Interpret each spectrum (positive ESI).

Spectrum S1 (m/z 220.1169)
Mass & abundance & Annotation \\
67.0548 & 0.04 & C5H7+ \\
69.0704 & 0.03 & C5H9+ \\
70.0293 & 0.06 & C3H4NO+ \\
72.0449 & 0.22 & C3H6NO+ \\
73.0289 & 0.03 & C3H5O2+ \\
85.0651 & 0.08 & C5H9O+ \\
86.0969 & 0.03 &  \\
90.0552 & 1.00 & C3H8NO2+ \\
95.0495 & 0.04 & C6H7O+ \\
98.0238 & 0.09 & C4H4NO2+ \\
103.0755 & 0.04 & C5H11O2+ \\
113.0596 & 0.03 & C6H9O2+ \\
116.0342 & 0.16 & C4H6NO3+ \\
124.0755 & 0.13 & C7H10NO+ (loss of C2H8O4) \\
139.0753 & 0.02 &  \\
142.0860 & 0.05 & C7H12NO2+ (loss of C2H6O3) \\
156.1014 & 0.03 & C8H14NO2+ (loss of CH2O2 + H2O) \\
160.0965 & 0.03 & C7H14NO3+ (loss of C2H4O2) \\
166.0860 & 0.04 &  \\
174.1119 & 0.04 & C8H16NO3+ (loss of CH2O2) \\
184.0963 & 0.37 & C9H14NO3+ (loss of 2 H2O) \\
202.1068 & 0.51 & C9H16NO4+ (loss of H2O) \\
203.1099 & 0.03 &  \\
220.1173 & 0.36 & C9H18NO5+ precursor \\
What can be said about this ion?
[M+H]+ of pantothenic acid (C9H17NO5); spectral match. CC(C)(CO)C(O)C(=O)NCCC(=O)O Regioisomers cannot be ruled out by MS2. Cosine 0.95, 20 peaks. Retention time: 2.4 min.

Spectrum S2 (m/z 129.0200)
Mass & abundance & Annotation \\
55.0184 & 0.02 &  \\
55.0550 & 0.06 &  \\
58.0657 & 0.03 &  \\
59.0496 & 0.02 &  \\
67.0546 & 0.02 &  \\
68.9977 & 1.00 & C3HO2+ (loss of C2H4O2) \\
69.0341 & 0.05 &  \\
69.0704 & 0.10 &  \\
71.0497 & 0.06 &  \\
72.0811 & 0.03 &  \\
73.0652 & 0.02 &  \\
82.0656 & 0.05 &  \\
83.0496 & 0.19 &  \\
83.0859 & 0.09 &  \\
84.0448 & 0.25 &  \\
84.0811 & 0.04 &  \\
85.0290 & 0.02 &  \\
87.0082 & 0.06 & C3H3O3+ (loss of C2H2O) \\
87.0443 & 0.03 &  \\
88.0759 & 0.02 &  \\
100.9887 & 0.05 &  \\
101.0600 & 0.02 &  \\
111.0075 & 0.03 &  \\
111.0441 & 0.05 &  \\
111.0805 & 0.05 &  \\
129.0181 & 0.12 & C5H5O4+ precursor \\
Best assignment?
The ion is C5H5O4+. Confidence 0.91. Retention time: 2.3 min.

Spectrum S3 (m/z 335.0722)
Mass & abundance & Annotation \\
81.0339 & 0.19 & C5H5O+ \\
85.0286 & 0.02 &  \\
98.9843 & 1.00 & H4O4P+ \\
109.0284 & 0.10 & C6H5O2+ \\
127.0154 & 0.03 &  \\
127.0386 & 0.04 &  \\
163.0596 & 0.07 & C6H11O5+ \\
173.0204 & 0.21 & C3H10O6P+ \\
261.0360 & 0.18 & C6H14O9P+ (loss of C3H6O2) \\
Which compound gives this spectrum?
Likely formula C9H19O11P ([M+H]+, ion C9H20O11P+). Confidence 1.00. Retention time: 2.4 min.
Ranked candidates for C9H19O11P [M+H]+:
  Glycerylphosphoinositol, O=P(O)(OCC(O)CO)OC1C(O)C(O)C(O)C(O)C1O: 0.39
  O=P(O)(OCC(O)CO)OC1OC(CO)C(O)C(O)C1O: 0.04
  O=P(O)(OC(CO)CO)OC1C(O)C(O)C(O)C(O)C1O (in silico): 0.03
  other: 0.54

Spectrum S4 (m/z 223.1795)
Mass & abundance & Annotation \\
65.0392 & 0.04 &  \\
67.0548 & 0.43 & C5H7+ \\
95.0494 & 0.86 & C6H7O+ \\
96.0527 & 0.03 &  \\
129.1384 & 1.00 & C7H17N2+ (loss of C6H6O) \\
130.1419 & 0.04 &  \\
149.0230 & 0.87 &  \\
150.0264 & 0.06 &  \\
166.1223 & 0.05 & C10H16NO+ (loss of C3H7N) \\
177.0543 & 0.10 &  \\
223.1802 & 0.12 & C13H23N2O+ precursor \\
Best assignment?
Likely formula C13H22N2O ([M+H]+, ion C13H23N2O+). Confidence 0.99. Retention time: 2.3 min.
Ranked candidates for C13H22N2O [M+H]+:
  Nigragillin, CC=CC=CC(=O)N1CC(C)N(C)CC1C: 0.28
  1-(2,4,6-trimethylpiperazin-1-yl)hexa-2,4-dien-1-one, CC=CC=CC(=O)N1C(C)CN(C)CC1C: 0.10
  other: 0.62

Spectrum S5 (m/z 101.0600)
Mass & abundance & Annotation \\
53.0392 & 0.07 & C4H5+ (loss of CH4O2) \\
55.0184 & 0.12 & C3H3O+ (loss of C2H6O) \\
55.0550 & 1.00 & C4H7+ (loss of CH2O2) \\
56.0502 & 0.07 &  \\
56.0580 & 0.03 &  \\
56.9654 & 0.04 &  \\
57.0341 & 0.05 & C3H5O+ (loss of C2H4O) \\
57.0706 & 0.06 & C4H9+ (loss of CO2) \\
58.0657 & 0.03 &  \\
59.0498 & 0.54 & C3H7O+ (loss of C2H2O) \\
60.0452 & 0.04 &  \\
73.0290 & 0.19 & C3H5O2+ (loss of C2H4) \\
73.0655 & 0.04 &  \\
74.0605 & 0.16 &  \\
74.0968 & 0.03 &  \\
83.0495 & 0.92 & C5H7O+ (loss of H2O) \\
84.0448 & 0.21 &  \\
84.0529 & 0.04 &  \\
85.0286 & 0.21 & C4H5O2+ (loss of CH4) \\
98.9841 & 0.06 &  \\
101.0599 & 0.69 & C5H9O2+ precursor \\
Best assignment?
Likely formula C5H8O2 ([M+H]+, ion C5H9O2+). Confidence 0.96. Retention time: 2.3 min.
Ranked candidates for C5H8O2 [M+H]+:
  Acetylacetone, CC(=O)CC(C)=O: 0.35
  4-Oxopentanal, CC(=O)CCC=O: 0.10
  Glutaraldehyde, O=CCCCC=O: 0.09
  other: 0.46

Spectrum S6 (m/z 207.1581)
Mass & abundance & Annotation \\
57.0341 & 0.02 &  \\
59.0497 & 0.16 & C3H7O+ \\
60.0814 & 0.02 &  \\
73.0653 & 1.00 & C4H9O+ \\
81.0339 & 0.09 & C5H5O+ \\
81.0702 & 0.02 &  \\
83.0493 & 0.03 &  \\
85.0287 & 0.02 &  \\
87.0443 & 0.10 & C4H7O2+ \\
93.0701 & 0.10 & C7H9+ \\
97.0287 & 0.03 &  \\
99.0441 & 0.07 & C5H7O2+ \\
101.0235 & 0.02 &  \\
103.0546 & 0.03 &  \\
107.0856 & 0.03 &  \\
109.0284 & 0.21 &  \\
115.0390 & 0.08 &  \\
123.0800 & 0.03 &  \\
125.0232 & 0.02 &  \\
127.0386 & 0.03 &  \\
129.0174 & 0.02 &  \\
131.0489 & 0.10 &  \\
135.1166 & 0.10 & C10H15+ (loss of H8O4) \\
139.0019 & 0.13 &  \\
143.0336 & 0.12 &  \\
153.1269 & 0.04 & C10H17O+ (loss of 3 H2O) \\
170.9132 & 0.06 &  \\
189.1634 & 0.04 &  \\
Best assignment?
Likely formula C10H22O4 ([M+H]+, ion C10H23O4+). Confidence 0.93. Retention time: 2.5 min.
Ranked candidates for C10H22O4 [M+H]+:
  COCC(C)OCC(C)OCC(C)O: 0.23
  2-[2-(2-methoxypropoxy)propoxy]propan-1-ol, COC(C)COC(C)COC(C)CO: 0.05
  other: 0.72

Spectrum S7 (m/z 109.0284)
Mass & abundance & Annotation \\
53.0392 & 0.16 & C4H5+ (loss of C2O2) \\
67.0547 & 0.25 &  \\
72.9375 & 0.09 &  \\
79.0546 & 0.05 &  \\
81.0338 & 1.00 & C5H5O+ (loss of CO) \\
81.0703 & 0.16 &  \\
82.0372 & 0.02 &  \\
109.0283 & 0.43 & C6H5O2+ precursor \\
Best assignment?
The ion is C6H5O2+. Confidence 0.96. Retention time: 2.3 min.
Ranked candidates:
  1,4-benzoquinone, O=C1C=CC(=O)C=C1 as [M+H]+: 0.27
  1,2-Benzoquinone, O=C1C=CC=CC1=O as [M+H]+: 0.16
  Pyrogallol, Oc1cccc(O)c1O as [M+H-H2O]+: 0.04
  Hydroxyquinol, Oc1ccc(O)c(O)c1 as [M+H-H2O]+: 0.04
  other: 0.49

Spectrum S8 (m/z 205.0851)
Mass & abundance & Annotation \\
57.0705 & 0.12 & C4H9+ \\
60.0450 & 0.11 &  \\
67.0550 & 0.08 & C5H7+ \\
81.0338 & 0.04 &  \\
81.0703 & 0.21 & C6H9+ \\
85.0288 & 0.40 & C4H5O2+ \\
87.0442 & 0.21 & C4H7O2+ \\
90.0552 & 0.04 &  \\
97.0287 & 0.05 & C5H5O2+ \\
98.9843 & 0.15 &  \\
100.0398 & 0.03 &  \\
109.1012 & 0.04 &  \\
123.1168 & 0.12 &  \\
125.0595 & 0.04 &  \\
128.0227 & 0.03 &  \\
138.0551 & 0.03 &  \\
140.1429 & 0.51 &  \\
141.1468 & 0.11 &  \\
145.0491 & 0.04 &  \\
149.0229 & 1.00 & C8H5O3+ (loss of C4H8) \\
150.0263 & 0.04 &  \\
158.1538 & 0.03 &  \\
169.0847 & 0.03 &  \\
171.0653 & 0.05 &  \\
186.1128 & 0.04 &  \\
186.1480 & 0.15 &  \\
186.9583 & 0.08 &  \\
188.0916 & 0.10 &  \\
What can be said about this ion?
The ion is C12H13O3+. Confidence 0.98. Retention time: 2.3 min.
Ranked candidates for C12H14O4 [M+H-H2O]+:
  Monobutyl phthalate, CCCCOC(=O)c1ccccc1C(=O)O: 0.12
  other: 0.88

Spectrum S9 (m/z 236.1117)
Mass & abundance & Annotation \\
57.0340 & 0.14 & C3H5O+ \\
58.0658 & 0.10 &  \\
59.0496 & 0.10 & C3H7O+ \\
67.0545 & 0.45 & C5H7+ \\
81.0701 & 0.11 & C6H9+ \\
85.0649 & 0.38 & C5H9O+ \\
86.0603 & 0.37 &  \\
86.0967 & 0.13 &  \\
95.0495 & 0.11 & C6H7O+ \\
95.0856 & 0.18 & C7H11+ \\
101.0598 & 0.23 & C5H9O2+ \\
109.1012 & 0.17 & C8H13+ \\
111.0437 & 0.13 & C6H7O2+ \\
113.0595 & 0.82 & C6H9O2+ \\
119.0854 & 0.12 &  \\
121.1006 & 0.10 &  \\
131.0699 & 0.11 & C6H11O3+ \\
135.0802 & 0.19 &  \\
139.0383 & 0.17 & C7H7O3+ (loss of C2H11NO3) \\
153.0903 & 0.17 &  \\
154.9420 & 0.12 &  \\
155.0698 & 0.20 & C8H11O3+ (loss of CH7NO3) \\
159.0650 & 1.00 & C7H11O4+ (loss of C2H7NO2) \\
175.1482 & 0.10 &  \\
181.0850 & 0.20 &  \\
183.0645 & 0.42 & C9H11O4+ (loss of 2 H2O + NH3) \\
201.0754 & 0.13 & C9H13O5+ (loss of H2O + NH3) \\
217.1949 & 0.19 &  \\
Best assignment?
The ion is C9H18NO6+. Confidence 0.94. Retention time: 2.5 min.

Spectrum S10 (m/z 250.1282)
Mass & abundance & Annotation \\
59.0497 & 0.18 & C3H7O+ \\
81.0704 & 0.07 & C6H9+ \\
84.0446 & 0.07 & C4H6NO+ \\
95.0857 & 0.05 & C7H11+ \\
96.0446 & 0.06 & C5H6NO+ \\
98.9845 & 0.07 &  \\
99.0444 & 0.04 & C5H7O2+ \\
101.0604 & 0.05 & C5H9O2+ \\
118.0777 & 0.09 &  \\
120.0567 & 0.07 &  \\
121.0644 & 0.04 &  \\
126.0548 & 0.26 & C6H8NO2+ \\
132.0737 & 0.04 &  \\
138.0546 & 1.00 & C7H8NO2+ \\
139.0384 & 0.05 & C7H7O3+ \\
140.0341 & 0.04 &  \\
144.0654 & 0.25 & C6H10NO3+ \\
149.0229 & 0.64 &  \\
151.0746 & 0.05 & C9H11O2+ (loss of CH9NO4) \\
161.0956 & 0.28 &  \\
162.0999 & 0.06 &  \\
168.0648 & 0.08 & C8H10NO3+ (loss of C2H10O3) \\
186.0758 & 0.07 & C8H12NO4+ (loss of C2H8O2) \\
204.0870 & 0.07 & C8H14NO5+ (loss of C2H6O) \\
Which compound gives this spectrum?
Likely formula C10H19NO6 ([M+H]+, ion C10H20NO6+). Likely class: Organooxygen compounds. Confidence 0.94. Retention time: 2.3 min.

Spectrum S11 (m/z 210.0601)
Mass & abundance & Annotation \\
68.9976 & 0.03 & C3HO2+ \\
111.0076 & 0.22 & C5H3O3+ (loss of CH9NO4) \\
129.0180 & 1.00 & C5H5O4+ (loss of CH7NO3) \\
130.0219 & 0.04 &  \\
139.0022 & 0.52 &  \\
147.0285 & 0.13 & C5H7O5+ (loss of CH5NO2) \\
157.0127 & 0.25 & C6H5O5+ (loss of 2 H2O + NH3) \\
175.0238 & 0.06 & C6H7O6+ (loss of H2O + NH3) \\
What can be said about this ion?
Level 2: Citric acid | C6H8O7 | [M+NH4]+ | O=C(O)CC(O)(CC(=O)O)C(=O)O. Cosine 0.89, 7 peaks. Retention time: 2.3 min.

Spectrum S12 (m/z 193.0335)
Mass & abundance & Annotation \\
59.0497 & 0.04 &  \\
68.9976 & 0.15 & C3HO2+ \\
103.0392 & 0.04 &  \\
111.0076 & 0.43 & C5H3O3+ (loss of CH6O4) \\
119.0492 & 0.08 &  \\
129.0180 & 1.00 & C5H5O4+ (loss of CH2O2 + H2O) \\
139.0022 & 0.77 &  \\
157.0127 & 0.18 & C6H5O5+ (loss of 2 H2O) \\
Annotation?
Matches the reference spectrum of Citric acid. Formula C6H8O7, ion [M+H]+, structure O=C(O)CC(O)(CC(=O)O)C(=O)O. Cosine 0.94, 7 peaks. Retention time: 2.5 min.

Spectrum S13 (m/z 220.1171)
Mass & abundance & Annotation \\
57.0705 & 0.02 & C4H9+ \\
67.0547 & 0.03 & C5H7+ \\
69.0702 & 0.03 & C5H9+ \\
70.0292 & 0.04 & C3H4NO+ \\
72.0449 & 0.22 & C3H6NO+ \\
73.0289 & 0.04 & C3H5O2+ \\
85.0652 & 0.08 & C5H9O+ \\
86.0968 & 0.03 & C5H12N+ \\
90.0553 & 1.00 & C3H8NO2+ \\
95.0493 & 0.03 & C6H7O+ \\
98.0239 & 0.07 & C4H4NO2+ \\
103.0755 & 0.04 & C5H11O2+ \\
113.0596 & 0.03 & C6H9O2+ \\
116.0342 & 0.14 & C4H6NO3+ \\
124.0755 & 0.13 & C7H10NO+ (loss of C2H8O4) \\
139.0749 & 0.08 &  \\
142.0861 & 0.04 & C7H12NO2+ (loss of C2H6O3) \\
156.1016 & 0.03 & C8H14NO2+ (loss of CH2O2 + H2O) \\
160.0965 & 0.04 & C7H14NO3+ (loss of C2H4O2) \\
166.0856 & 0.04 & C9H12NO2+ (loss of 3 H2O) \\
167.0696 & 0.04 &  \\
174.1117 & 0.05 & C8H16NO3+ (loss of CH2O2) \\
184.0965 & 0.35 & C9H14NO3+ (loss of 2 H2O) \\
202.1069 & 0.49 & C9H16NO4+ (loss of H2O) \\
203.1102 & 0.03 &  \\
220.1174 & 0.30 & C9H18NO5+ precursor \\
Identity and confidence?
Putatively pantothenic acid (C9H17NO5, [M+H]+): C(O)C(C)(C)C(O)C(=O)NCCC(=O)O. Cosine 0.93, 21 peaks. Retention time: 2.5 min.

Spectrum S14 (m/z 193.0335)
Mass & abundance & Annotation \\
59.0498 & 0.02 &  \\
68.9976 & 0.17 & C3HO2+ \\
87.0078 & 0.02 & C3H3O3+ \\
111.0077 & 0.41 & C5H3O3+ (loss of CH6O4) \\
129.0180 & 1.00 & C5H5O4+ (loss of CH2O2 + H2O) \\
130.0219 & 0.02 &  \\
139.0022 & 0.86 &  \\
140.0061 & 0.02 &  \\
157.0129 & 0.18 & C6H5O5+ (loss of 2 H2O) \\
Best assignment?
C6H8O7, seen as [M+H]+. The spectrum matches Citric acid, O=C(O)CC(O)(CC(=O)O)C(=O)O (MSI level 2). No standard was run, so an isomer is possible. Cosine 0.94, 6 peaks. Retention time: 2.3 min.

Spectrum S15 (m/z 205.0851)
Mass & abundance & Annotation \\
57.0705 & 0.10 & C4H9+ \\
60.0449 & 0.07 &  \\
67.0549 & 0.03 &  \\
79.0547 & 0.03 &  \\
81.0702 & 0.15 & C6H9+ \\
85.0287 & 0.38 & C4H5O2+ \\
86.0969 & 0.04 &  \\
87.0445 & 0.21 & C4H7O2+ \\
95.0861 & 0.03 &  \\
97.0286 & 0.07 & C5H5O2+ \\
98.9846 & 0.10 &  \\
100.0396 & 0.09 &  \\
107.0857 & 0.04 &  \\
109.1015 & 0.03 &  \\
123.1167 & 0.10 &  \\
125.0596 & 0.06 & C7H9O2+ (loss of C5H4O) \\
135.1168 & 0.11 &  \\
140.1430 & 0.28 &  \\
146.0595 & 0.14 &  \\
149.0229 & 1.00 & C8H5O3+ (loss of C4H8) \\
150.0271 & 0.03 &  \\
153.0543 & 0.04 &  \\
171.0648 & 0.04 &  \\
186.1117 & 0.04 &  \\
186.1489 & 0.10 &  \\
186.9584 & 0.09 &  \\
187.1135 & 0.03 &  \\
188.0701 & 0.21 &  \\
Which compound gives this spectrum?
The ion is C12H13O3+. Confidence 0.95. Retention time: 2.5 min.
Ranked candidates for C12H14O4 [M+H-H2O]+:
  Monobutyl phthalate, CCCCOC(=O)c1ccccc1C(=O)O: 0.10
  other: 0.90

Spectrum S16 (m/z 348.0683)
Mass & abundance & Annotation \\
84.0448 & 0.32 & C4H6NO+ \\
97.0285 & 0.05 & C5H5O2+ \\
98.9843 & 0.10 & H4O4P+ \\
102.0550 & 0.23 & C4H8NO2+ \\
127.0153 & 0.08 & C2H8O4P+ \\
129.1379 & 0.02 &  \\
130.0497 & 0.69 & C5H8NO3+ \\
136.0614 & 0.80 & C5H6N5+ \\
137.0455 & 0.09 & C5H5N4O+ \\
148.0600 & 1.00 & C5H10NO4+ \\
152.0565 & 0.09 & C5H6N5O+ \\
153.0601 & 0.02 &  \\
175.1180 & 0.02 &  \\
223.0337 & 0.03 &  \\
223.1808 & 0.02 &  \\
250.8788 & 0.02 &  \\
268.8895 & 0.02 &  \\
Annotation?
Likely formula C10H14N5O7P ([M+H]+, ion C10H15N5O7P+). Likely class: Purine nucleotides. Confidence 0.96. Retention time: 2.5 min.
Ranked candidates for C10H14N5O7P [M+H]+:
  2'-Adenylic acid, Nc1ncnc2c1ncn2C1OC(CO)C(O)C1OP(=O)(O)O: 0.48
  3'-AMP, Nc1ncnc2c1ncn2C1OC(CO)C(OP(=O)(O)O)C1O: 0.12
  Nc1ncnc2c1ncn2C1OC(CO)C2OP(O)(O)(O)OC21: 0.06
  adenosine 5'-monophosphate, Nc1ncnc2c1ncn2C1OC(COP(=O)(O)O)C(O)C1O: 0.04
  Nc1ncnc2c1ncn2C1OC(CO)C(O)(P(=O)(O)O)C1O: 0.04
  other: 0.26

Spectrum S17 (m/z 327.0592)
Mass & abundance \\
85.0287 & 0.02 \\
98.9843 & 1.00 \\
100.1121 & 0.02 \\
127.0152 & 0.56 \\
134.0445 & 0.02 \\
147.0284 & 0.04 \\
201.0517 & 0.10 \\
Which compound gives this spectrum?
No confident match or formula. Retention time: 2.2 min.

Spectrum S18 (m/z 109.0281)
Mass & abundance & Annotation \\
53.0393 & 0.15 & C4H5+ (loss of C2O2) \\
67.0548 & 0.36 &  \\
72.9376 & 0.21 &  \\
79.0548 & 0.07 &  \\
81.0339 & 1.00 & C5H5O+ (loss of CO) \\
81.0703 & 0.22 &  \\
82.0655 & 0.02 &  \\
90.9481 & 0.09 &  \\
91.0547 & 0.02 &  \\
109.0285 & 0.29 & C6H5O2+ precursor \\
Identity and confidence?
The ion is C6H5O2+. Confidence 0.96. Retention time: 2.5 min.
Ranked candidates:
  1,4-benzoquinone, O=C1C=CC(=O)C=C1 as [M+H]+: 0.27
  1,2-Benzoquinone, O=C1C=CC=CC1=O as [M+H]+: 0.16
  Pyrogallol, Oc1cccc(O)c1O as [M+H-H2O]+: 0.04
  Hydroxyquinol, Oc1ccc(O)c(O)c1 as [M+H-H2O]+: 0.04
  other: 0.49

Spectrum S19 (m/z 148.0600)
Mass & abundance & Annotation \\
59.0496 & 0.04 &  \\
73.0653 & 0.06 &  \\
84.0447 & 1.00 & C4H6NO+ (loss of CH2O2 + H2O) \\
85.0480 & 0.03 &  \\
102.0551 & 0.22 & C4H8NO2+ (loss of CH2O2) \\
121.0282 & 0.12 &  \\
130.0496 & 0.29 & C5H8NO3+ (loss of H2O) \\
148.0599 & 0.08 & C5H10NO4+ precursor \\
Identity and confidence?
Level 2: glutamic acid | C5H9NO4 | [M+H]+ | C(N)(CCC(=O)O)C(=O)O. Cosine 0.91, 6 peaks. Retention time: 2.3 min.

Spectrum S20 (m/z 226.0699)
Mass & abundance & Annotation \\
61.0290 & 0.26 & C2H5O2+ \\
67.0548 & 0.10 & C5H7+ \\
69.0339 & 0.34 & C4H5O+ \\
81.0338 & 0.39 & C5H5O+ \\
81.0702 & 0.09 & C6H9+ \\
84.0812 & 0.09 &  \\
85.0288 & 0.85 & C4H5O2+ \\
87.0447 & 0.08 & C4H7O2+ \\
91.0391 & 0.13 & C3H7O3+ \\
95.0494 & 0.12 & C6H7O+ \\
96.0529 & 0.10 &  \\
97.0288 & 0.32 & C5H5O2+ \\
98.9843 & 0.48 &  \\
99.0441 & 0.10 & C5H7O2+ \\
100.0761 & 0.09 &  \\
102.0551 & 0.32 & C4H8NO2+ \\
103.0391 & 0.85 & C4H7O3+ \\
109.0285 & 0.31 & C6H5O2+ \\
116.0704 & 0.09 &  \\
124.0391 & 1.00 & C6H6NO2+ \\
127.0387 & 0.57 & C6H7O3+ (loss of C4H5NO2) \\
129.1389 & 0.10 &  \\
145.0496 & 0.27 & C6H9O4+ (loss of C4H3NO) \\
149.0230 & 0.10 & C8H5O3+ (loss of C2H7NO2) \\
150.0263 & 0.09 &  \\
151.0282 & 0.09 &  \\
167.0700 & 0.11 & C9H11O3+ (loss of CHNO2) \\
226.0703 & 0.82 & C10H12NO5+ precursor \\
Identity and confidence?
The ion is C10H12NO5+. Confidence 0.98. Retention time: 2.3 min.

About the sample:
Organisms in the study include: Bacteria, Fungi
Mass spectrometer: Q Exactive Plus
Run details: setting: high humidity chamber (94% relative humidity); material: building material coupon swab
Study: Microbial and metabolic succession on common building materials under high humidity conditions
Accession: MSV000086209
